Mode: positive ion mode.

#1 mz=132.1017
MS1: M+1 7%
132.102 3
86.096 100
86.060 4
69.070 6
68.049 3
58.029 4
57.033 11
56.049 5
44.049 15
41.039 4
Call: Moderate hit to Leucine, CC(C)CC(N)C(=O)O; C6H13NO2 as [M+H]+. The formula is firmer than the structure. The isomer Norleucine (CCCCC(N)C(=O)O) fits about as well. Compound class: Organic acids and derivatives > Carboxylic acids and derivatives. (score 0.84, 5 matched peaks). Observed at 946 s. Energy setting: 50.
Fragment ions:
  132.102 = C6H14NO2+ precursor
  86.096 = C5H12N+ (loss of CH2O2)
  69.070 = C5H9+ (loss of CH5NO2)
  44.049 = C2H6N+ (loss of C4H8O2)
  41.039 = C3H5+ (loss of C3H9NO2)

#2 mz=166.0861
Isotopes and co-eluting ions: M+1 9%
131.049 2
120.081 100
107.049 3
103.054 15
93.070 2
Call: Putatively Phenylalanine (C9H11NO2, [M+H]+): NC(Cc1ccccc1)C(=O)O A positional isomer or stereoisomer could give the same spectrum. Belongs to Organic acids and derivatives / Carboxylic acids and derivatives. Observed at 946 s. Energy setting: 50.
Fragment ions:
  131.049 = C9H7O+ (loss of H2O + NH3)
  120.081 = C8H10N+ (loss of CH2O2)
  107.049 = C7H7O+ (loss of C2H5NO)
  103.054 = C8H7+ (loss of CH5NO2)
  93.070 = C7H9+ (loss of C2H3NO2)

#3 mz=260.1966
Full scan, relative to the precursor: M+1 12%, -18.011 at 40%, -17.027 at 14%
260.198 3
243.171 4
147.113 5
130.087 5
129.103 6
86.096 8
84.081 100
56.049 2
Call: Putatively H-Lys-Leu-OH (C12H25N3O3, [M+H]+): CC(C)CC(NC(=O)C(N)CCCCN)C(=O)O Isomers are not excluded. Class: Organic acids and derivatives / Carboxylic acids and derivatives. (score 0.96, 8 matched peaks). Observed at 946 s. Energy setting: 50.
Fragment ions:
  260.198 = C12H26N3O3+ precursor
  243.171 = C12H23N2O3+ (loss of NH3)
  147.113 = C6H15N2O2+ (loss of C6H11NO)
  130.087 = C6H12NO2+ (loss of C6H14N2O)
  129.103 = C6H13N2O+ (loss of C6H13NO2)
  86.096 = C5H12N+ (loss of C7H14N2O3)
  84.081 = C5H10N+ (loss of C7H16N2O3)
  56.049 = C3H6N+

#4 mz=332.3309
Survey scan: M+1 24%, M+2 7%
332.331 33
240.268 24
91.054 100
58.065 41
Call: Benzyl-dimethyl-tetradecylammonium, CCCCCCCCCCCCCC[N+](C)(C)Cc1ccccc1 or a close isomer (C23H42N, [M]+). Likely class: Benzene and substituted derivatives. (p = 0.97). Observed at 946 s. Energy setting: 50.
Fragment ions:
  332.331 = C23H42N+ precursor
  240.268 = C16H34N+ (loss of C7H8)
  91.054 = C7H7+
  58.065 = C3H8N+
Candidates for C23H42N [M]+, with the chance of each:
  97% Benzyl-dimethyl-tetradecylammonium, CCCCCCCCCCCCCC[N+](C)(C)Cc1ccccc1
  3% none of these

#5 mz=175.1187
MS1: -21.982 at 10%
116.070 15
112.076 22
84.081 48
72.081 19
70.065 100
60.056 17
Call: Ion formula C6H15N4O2+; adduct and structure open. Likely class: Carboxylic acids and derivatives. May be an in-source fragment. (p = 1.00). Observed at 946 s. Energy setting: 50.
Fragment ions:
  116.070 = C5H10NO2+ (loss of CH5N3)
  84.081 = C5H10N+ (loss of CH5N3O2)
  72.081 = C4H10N+ (loss of C2H5N3O2)
  70.065 = C4H8N+ (loss of C2H7N3O2)

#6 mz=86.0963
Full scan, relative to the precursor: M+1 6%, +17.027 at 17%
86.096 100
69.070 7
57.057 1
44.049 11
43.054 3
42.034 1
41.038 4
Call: Ion formula C5H12N+; adduct and structure open. May be an in-source fragment. (p = 1.00). Observed at 946 s. Energy setting: 50.
Fragment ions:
  86.096 = C5H12N+ precursor
  69.070 = C5H9+ (loss of NH3)
  44.049 = C2H6N+ (loss of C3H6)
  43.054 = C3H7+ (loss of C2H5N)
  42.034 = C2H4N+ (loss of C3H8)
  41.038 = C3H5+ (loss of C2H7N)

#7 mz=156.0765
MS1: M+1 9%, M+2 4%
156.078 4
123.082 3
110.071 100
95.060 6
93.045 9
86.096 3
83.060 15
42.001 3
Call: Ion formula C6H10N3O2+; adduct and structure open. Likely class: Carboxylic acids and derivatives. May be an in-source fragment. (p = 1.00). Observed at 947 s. Energy setting: 50.
Fragment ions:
  156.078 = C6H10N3O2+ precursor
  110.071 = C5H8N3+ (loss of CH2O2)
  95.060 = C5H7N2+ (loss of CH3NO2)
  93.045 = C5H5N2+ (loss of CH5NO2)
  83.060 = C4H7N2+ (loss of C2H3NO2)

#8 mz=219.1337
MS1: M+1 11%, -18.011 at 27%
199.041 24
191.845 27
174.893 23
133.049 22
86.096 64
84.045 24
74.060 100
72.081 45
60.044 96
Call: C9H19N2O4+; most likely C9H18N2O4 as [M+H]+. No structure assigned. Likely class: Carboxylic acids and derivatives. (p = 0.96). Observed at 947 s. Energy setting: 50.
Fragment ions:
  133.049 = C5H9O4+ (loss of C4H10N2)
  86.096 = C5H12N+ (loss of C4H7NO4)
  84.045 = C4H6NO+ (loss of C5H13NO3)
  74.060 = C3H8NO+ (loss of C6H11NO3)
  72.081 = C4H10N+ (loss of C5H9NO4)
  60.044 = C2H6NO+ (loss of C7H13NO3)

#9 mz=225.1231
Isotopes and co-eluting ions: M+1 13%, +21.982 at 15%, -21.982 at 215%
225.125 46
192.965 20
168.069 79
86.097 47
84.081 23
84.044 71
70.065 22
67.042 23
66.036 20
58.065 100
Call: Ion formula C11H17N2O3+; adduct and structure open. (p = 0.99). Observed at 947 s. Energy setting: 50.
Fragment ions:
  225.125 = C11H17N2O3+ precursor
  86.097 = C5H12N+ (loss of C6H5NO3)
  84.081 = C5H10N+ (loss of C6H7NO3)
  84.044 = C4H6NO+ (loss of C7H11NO2)
  70.065 = C4H8N+ (loss of C7H9NO3)
  58.065 = C3H8N+ (loss of C8H9NO3)

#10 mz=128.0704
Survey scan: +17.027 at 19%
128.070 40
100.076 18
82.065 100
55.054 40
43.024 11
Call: Ion formula C6H10NO2+; adduct and structure open. (p = 1.00). Observed at 947 s. Energy setting: 50.
Fragment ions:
  128.070 = C6H10NO2+ precursor
  100.076 = C5H10NO+ (loss of CO)
  82.065 = C5H8N+ (loss of CH2O2)
  55.054 = C4H7+ (loss of C2H3NO2)
Candidates, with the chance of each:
  31% O=C(O)C1=NCCCC1 as [M+H]+
  7% Isoguvacine, O=C(O)C1=CCNCC1 as [M+H]+
  4% O=C(O)C1CCC(O)CN1 as [M+H-H2O]+
  4% 4-Methylene-proline, C=C1CNC(C(=O)O)C1 as [M+H]+
  54% none of these

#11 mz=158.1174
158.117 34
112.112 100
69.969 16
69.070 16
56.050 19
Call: C8H16NO2+; most likely C8H15NO2 as [M+H]+. No structure assigned. Likely class: Carboxylic acids and derivatives. (p = 0.91). Observed at 947 s. Energy setting: 50.
Fragment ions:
  158.117 = C8H16NO2+ precursor
  112.112 = C7H14N+ (loss of CH2O2)
  69.070 = C5H9+ (loss of C3H7NO2)
  56.050 = C3H6N+ (loss of C5H10O2)
Candidates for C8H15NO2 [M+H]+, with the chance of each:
  37% azocane-2-carboxylic acid, O=C(O)C1CCCCCCN1
  3% 4-methylazepane-2-carboxylic acid, CC1CCCNC(C(=O)O)C1
  60% none of these

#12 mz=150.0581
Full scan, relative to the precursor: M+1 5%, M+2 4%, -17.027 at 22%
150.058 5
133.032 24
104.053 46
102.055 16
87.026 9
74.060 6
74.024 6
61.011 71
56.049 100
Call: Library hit: Methionine; C5H11NO2S; [M+H]+; OC(=O)C(N)CCSC. Belongs to Organic acids and derivatives / Carboxylic acids and derivatives. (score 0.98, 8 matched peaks). Observed at 947 s. Energy setting: 50.
Fragment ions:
  150.058 = C5H12NO2S+ precursor
  133.032 = C5H9O2S+ (loss of NH3)
  104.053 = C4H10NS+ (loss of CH2O2)
  102.055 = C4H8NO2+ (loss of CH4S)
  87.026 = C4H7S+ (loss of CH5NO2)
  74.060 = C3H8NO+ (loss of C2H4OS)
  74.024 = C2H4NO2+ (loss of C3H8S)
  61.011 = C2H5S+ (loss of C3H7NO2)
  56.049 = C3H6N+ (loss of C2H6O2S)

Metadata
Organism: Escherichia coli
Instrument: Thermo Orbitrap Exploris 240
Run details: time: 4 h; material: culture supernatant; treatment: untreated growth control; strain: clinical isolate
Title: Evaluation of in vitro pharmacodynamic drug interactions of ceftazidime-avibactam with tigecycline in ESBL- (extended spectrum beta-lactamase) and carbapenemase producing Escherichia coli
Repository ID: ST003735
